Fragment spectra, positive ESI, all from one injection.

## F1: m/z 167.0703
[167.0703,636] <precursor>; [149.0960,81];
[149.0598,999] <C9H9O2+>; [139.0754,119];
[125.0960,70]; [125.0598,579];
[123.0805,93]; [121.1012,49];
[121.0648,299]; [111.0805,109] <C7H11O+>;
[109.0649,217] <C7H9O+>; [107.0856,120];
[107.0492,63] <C7H7O+>; [97.0648,199] <C6H9O+>;
[97.0285,128] <C5H5O2+>; [95.0856,73] <C7H11+>;
[95.0492,73] <C6H7O+>; [93.0699,169] <C7H9+>;
[91.0543,128] <C7H7+>; [81.0701,71] <C6H9+>;
[79.0544,98] <C6H7+>
Interpretation: Ion formula C9H11O3+; adduct and structure open. RT = 2.6 min

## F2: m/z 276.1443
[259.1181,353] <C12H19O6+>; [241.1073,999] <C12H17O5+>;
[241.0724,83]; [223.0968,745] <C12H15O4+>;
[205.0861,348] <C12H13O3+>; [199.0966,230] <C10H15O4+>;
[195.1017,480] <C11H15O3+>; [181.0860,555] <C10H13O3+>;
[177.0911,262] <C11H13O2+>; [163.0755,152] <C10H11O2+>;
[159.0805,95] <C11H11O+>; [155.0704,96] <C8H11O3+>;
[153.0911,433]; [149.0962,89];
[137.0599,87] <C8H9O2+>; [135.0805,136];
[125.0961,82]; [125.0598,123];
[109.0649,103] <C7H9O+>; [99.0441,174] <C5H7O2+>;
[95.0492,221] <C6H7O+>; [93.0700,77] <C7H9+>
Interpretation: Ion formula C12H22NO6+; adduct and structure open. RT = 2.6 min

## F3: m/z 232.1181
[215.0918,424] <C10H15O5+>; [214.1803,698];
[197.0809,999] <C10H13O4+>; [179.1064,261];
[179.0704,832] <C10H11O3+>; [170.1263,378];
[169.0861,293] <C9H13O3+>; [155.0704,179] <C8H11O3+>;
[154.1228,418] <C9H16NO+>; [151.0755,519] <C9H11O2+>;
[139.0390,383] <C7H7O3+>; [137.0598,381] <C8H9O2+>;
[128.1152,284]; [127.1118,163] <C8H15O+>;
[127.0754,283]; [112.0839,265];
[111.0805,251] <C7H11O+>; [110.1046,422];
[109.1013,274] <C8H13+>; [109.0649,405] <C7H9O+>;
[99.0441,540] <C5H7O2+>; [81.0701,183] <C6H9+>
Interpretation: Ion formula C10H18NO5+; adduct and structure open. RT = 2.6 min

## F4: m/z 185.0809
[167.1068,69]; [167.0704,110] <C9H11O3+>;
[149.0962,42]; [149.0598,87] <C9H9O2+>;
[139.0754,199]; [125.0959,72];
[125.0598,999]; [121.0649,113];
[111.0805,174] <C7H11O+>; [109.0649,68] <C7H9O+>;
[107.0856,53]; [97.0649,123] <C6H9O+>;
[93.0700,46] <C7H9+>
Interpretation: Level 3: related to the [M+H]+ ion of Hydroxyphenyllactic acid, O=C(O)C(O)Cc1ccc(O)cc1, with +H2 (+2.0157 Da). Formula C9H12O4, [M+H]+. The formula is firmer than the structure. RT = 2.6 min

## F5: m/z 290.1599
[273.1333,184] <C13H21O6+>; [273.0974,77];
[255.1229,557] <C13H19O5+>; [255.0868,178];
[237.1124,999] <C13H17O4+>; [237.0772,162];
[219.1018,265] <C13H15O3+>; [209.1174,221] <C12H17O3+>;
[209.0815,139] <C11H13O4+>; [195.1018,381] <C11H15O3+>;
[191.1068,250] <C12H15O2+>; [191.0706,81] <C11H11O3+>;
[177.0912,150] <C11H13O2+>; [173.0961,89] <C12H13O+>;
[167.1068,125]; [167.0707,78];
[149.0963,101]; [129.0547,79] <C6H9O3+>;
[127.0754,77]; [125.0598,313];
[101.0598,117] <C5H9O2+>; [99.0442,158] <C5H7O2+>
Interpretation: Likely formula C13H20O6 ([M+NH4]+, ion C13H24NO6+). RT = 2.6 min

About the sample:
Source given for the study: environmental samples
Acquired on: Q Exactive
Study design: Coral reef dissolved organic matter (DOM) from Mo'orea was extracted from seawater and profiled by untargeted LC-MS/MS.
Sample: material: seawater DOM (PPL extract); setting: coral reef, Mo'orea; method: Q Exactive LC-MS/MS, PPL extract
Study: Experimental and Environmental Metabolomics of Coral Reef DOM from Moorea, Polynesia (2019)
